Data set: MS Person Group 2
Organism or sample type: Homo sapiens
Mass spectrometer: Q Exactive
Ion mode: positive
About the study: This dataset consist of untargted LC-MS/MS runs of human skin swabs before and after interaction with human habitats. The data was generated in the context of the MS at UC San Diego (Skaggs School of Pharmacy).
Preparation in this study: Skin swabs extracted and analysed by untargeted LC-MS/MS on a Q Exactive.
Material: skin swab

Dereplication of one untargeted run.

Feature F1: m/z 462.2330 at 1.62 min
135.0804; 10 | 161.0959; 6 = C11H13O+ | 175.0753; 10 = C11H11O2+ | 175.1115; 5 = C12H15O+ | 187.1116; 9 = C13H15O+ | 201.1272; 8 = C14H17O+ | 203.1064; 13 = C13H15O2+ | 211.1149; 6 | 217.1222; 8 = C14H17O2+ | 229.1222; 8 = C15H17O2+ | 247.1326; 33 = C15H19O3+ | 248.1361; 7 | 265.1432; 100 = C15H21O4+ | 266.1465; 20
Annotation: Ion C21H36NO10+, likely [M+NH4]+ of C21H32O10; structure open. Likely class: Prenol lipids.
Structure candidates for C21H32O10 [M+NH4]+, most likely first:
- 28% dihydrophaseic acid 4-O-glucoside, CC(C=CC1(O)C2(C)COC1(C)CC(OC1OC(CO)C(O)C(O)C1O)C2)=CC(=O)O
- 5% CC1C2(OC3OC(CO)C(O)C(O)C3O)CC34CC(=O)OC3(CC(O)C4C)C1(C)CO2
- 67% not listed

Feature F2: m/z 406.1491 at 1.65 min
87.0445; 8 = C4H7O2+ | 104.0709; 31 = C4H10NO2+ | 123.0441; 13 = C7H7O2+ | 139.0389; 9 = C7H7O3+ | 147.0439; 6 = C9H7O2+ | 151.0389; 54 = C8H7O3+ | 152.0423; 5 | 163.0388; 4 | 165.0544; 6 = C9H9O3+ | 181.0494; 7 = C9H9O4+ | 193.0493; 5 = C10H9O4+ | 285.0753; 4 = C16H13O5+ | 303.0860; 100 = C16H15O6+ | 304.0893; 21
Annotation: Ion C20H24NO8+, likely [M+H]+ of C20H23NO8; structure open. Likely class: Flavonoids.
Structure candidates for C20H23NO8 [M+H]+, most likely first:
- 20% O=C(O)CCCNCc1c(O)cc(O)c2c1OC(c1ccc(O)c(O)c1)C(O)C2 (in silico)
- 80% not listed

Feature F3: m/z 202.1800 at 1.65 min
81.0704; 18 = C6H9+ | 85.0653; 9 = C5H9O+ | 95.0859; 4 = C7H11+ | 99.0444; 6 = C5H7O2+ | 102.0917; 20 | 107.0858; 2 | 123.1169; 55 = C9H15+ (C2H9NO2 lost) | 124.1202; 6 | 139.0753; 2 | 146.1174; 16 | 167.0703; 2 | 183.1014; 2 | 184.1049; 2 | 202.1800; 100 = C11H24NO2+ precursor
Annotation: Ion formula C11H24NO2+; adduct and structure open.

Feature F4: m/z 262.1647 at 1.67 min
76.0399; 30 = C2H6NO2+ | 81.0704; 11 = C6H9+ | 91.0547; 15 = C7H7+ | 93.0703; 11 = C7H9+ | 105.0702; 13 = C8H9+ | 107.0858; 18 = C8H11+ | 109.1014; 23 = C8H13+ | 133.1012; 100 = C10H13+ | 134.1045; 13 | 151.1116; 92 = C10H15O+ | 152.1151; 11 | 169.1221; 25 = C10H17O2+ (C2H7NO3 lost) | 226.1435; 26 = C12H20NO3+ (2 H2O lost) | 244.1539; 28 = C12H22NO4+ (H2O lost)
Annotation: Ion C12H24NO5+, likely [M+H]+ of C12H23NO5; structure open. Likely class: Carboxylic acids and derivatives.

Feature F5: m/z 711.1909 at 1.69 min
123.0442; 39 = C7H7O2+ | 127.0391; 100 = C6H7O3+ | 135.0441; 21 = C8H7O2+ | 139.0389; 78 = C7H7O3+ | 151.0390; 20 = C8H7O3+ | 163.0389; 44 = C9H7O3+ | 247.0600; 40 = C13H11O5+ | 271.0595; 27 = C15H11O5+ | 275.0546; 25 = C14H11O6+ | 287.0550; 33 = C15H11O6+ | 289.0703; 30 = C15H13O6+ | 291.0860; 43 = C15H15O6+ | 301.0701; 17 = C16H13O6+ | 409.0915; 29 = C22H17O8+
Annotation: Ion C35H35O16+, likely [M+H]+ of C35H34O16; structure open.
Structure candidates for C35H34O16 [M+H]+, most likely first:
- 16% Oc1cc(O)c2c(c1)OC(c1ccc(O)c(O)c1)C(OC1OCC(O)C(O)C1O)C2c1c(O)cc(O)c2c1OC(c1ccc(O)c(O)c1)C(O)C2 (in silico)
- 6% Oc1cc(O)c2c(c1)OC(c1ccc(O)c(O)c1)C(O)C2c1c(OC2OCC(O)C(O)C2O)cc(O)c2c1OC(c1ccc(O)c(O)c1)C(O)C2
- 78% not listed

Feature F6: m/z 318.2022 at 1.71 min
85.0402; 29 = C3H5N2O+ | 113.0712; 13 = C5H9N2O+ | 115.0867; 4 = C5H11N2O+ | 116.0708; 59 = C5H10NO2+ | 137.0708; 13 = C7H9N2O+ | 159.0763; 20 = C6H11N2O3+ | 182.0923; 17 | 200.1029; 100 = C8H14N3O3+ | 201.1064; 11 | 203.1388; 4 = C9H19N2O3+ | 261.1305; 5 | 282.1808; 6 = C14H24N3O3+ (2 H2O lost) | 300.1913; 18 = C14H26N3O4+ (H2O lost) | 318.2018; 24 = C14H28N3O5+ precursor
Annotation: Ion formula probably C14H28N3O5+.

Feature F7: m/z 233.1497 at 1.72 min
83.0861; 9 = C6H11+ | 85.0402; 46 = C3H5N2O+ | 95.0859; 12 = C7H11+ | 98.0240; 11 = C4H4NO2+ | 103.0506; 6 = C3H7N2O2+ | 111.0807; 11 = C7H11O+ | 115.0505; 15 = C4H7N2O2+ | 139.0753; 17 = C8H11O2+ (C2H10N2O2 lost) | 154.1226; 36 = C9H16NO+ (CH5NO3 lost) | 155.1066; 10 = C9H15O2+ (CH6N2O2 lost) | 157.0859; 24 = C8H13O3+ (C2H8N2O lost) | 172.1331; 21 = C9H18NO2+ (CH3NO2 lost) | 199.0964; 17 | 233.1495; 100 = C10H21N2O4+ precursor
Annotation: Ion formula C10H21N2O4+; adduct and structure open.

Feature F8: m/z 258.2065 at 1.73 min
81.0705; 22 = C6H9+ | 102.0917; 100 | 107.0858; 16 = C8H11+ | 121.1013; 19 | 123.1170; 32 = C9H15+ | 149.0961; 24 | 156.1382; 68 = C9H18NO+ | 167.0702; 40 | 170.0574; 16 | 196.1331; 36 = C11H18NO2+ (C3H10O lost) | 198.1520; 18 | 216.1629; 16 | 242.1382; 23 | 258.2060; 82 = C14H28NO3+ precursor
Annotation: Ion formula C14H28NO3+; adduct and structure open.

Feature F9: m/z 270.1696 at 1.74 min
76.0399; 32 = C2H6NO2+ | 81.0704; 31 = C6H9+ | 93.0703; 45 = C7H9+ | 95.0860; 20 = C7H11+ | 99.0444; 37 = C5H7O2+ | 107.0871; 28 | 109.0664; 22 | 111.0820; 25 | 139.0407; 26 | 149.1325; 100 = C11H17+ | 177.1299; 37 | 195.1380; 36 = C12H19O2+ (C2H5NO2 lost) | 225.1597; 22 | 228.1128; 36
Annotation: Ion formula C14H24NO4+; adduct and structure open.

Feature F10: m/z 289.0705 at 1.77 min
119.0492; 2 | 123.0439; 56 = C7H7O2+ | 139.0386; 100 = C7H7O3+ | 147.0436; 18 = C9H7O2+ | 151.0386; 4 | 161.0593; 4 = C10H9O2+ | 163.0385; 3 | 165.0542; 17 = C9H9O3+ | 169.0490; 2 | 179.0698; 3 | 207.0646; 9 = C11H11O4+ (C4H2O2 lost)
Annotation: Ion formula C15H13O6+; adduct and structure open. Likely class: Flavonoids.

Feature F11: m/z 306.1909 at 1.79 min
76.0399; 80 = C2H6NO2+ | 81.0704; 41 = C6H9+ | 93.0703; 52 = C7H9+ | 123.0442; 94 = C7H7O2+ | 127.0391; 25 = C6H7O3+ | 135.1169; 43 = C10H15+ | 139.0389; 26 = C7H7O3+ | 149.1325; 93 = C11H17+ | 159.1167; 67 = C12H15+ | 177.1273; 100 = C12H17O+ | 195.1379; 61 = C12H19O2+ | 252.1590; 26 = C14H22NO3+ (3 H2O lost) | 270.1697; 49 = C14H24NO4+ (2 H2O lost) | 288.1804; 33 = C14H26NO5+ (H2O lost)
Annotation: Ion C14H28NO6+, likely [M+H]+ of C14H27NO6; structure open.

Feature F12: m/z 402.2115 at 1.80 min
81.0704; 6 = C6H9+ | 84.0813; 4 = C5H10N+ | 102.0917; 4 | 123.0442; 3 | 123.1170; 26 = C9H15+ | 139.0389; 13 = C7H7O3+ | 145.0494; 19 = C6H9O4+ | 162.0760; 5 = C6H12NO4+ | 202.1073; 100 = C9H16NO4+ | 203.1107; 12 | 228.1229; 4 | 252.0865; 4 | 268.0702; 3 | 402.2119; 49 = C19H32NO8+ precursor
Annotation: Ion C19H32NO8+, likely [M+H]+ of C19H31NO8; structure open.
Structure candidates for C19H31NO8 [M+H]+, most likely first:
- 21% CC1(C)CC(OC(=O)CCC(=O)O)CC(C)(C)N1CCOC(=O)CCC(=O)O (in silico)
- 79% not listed
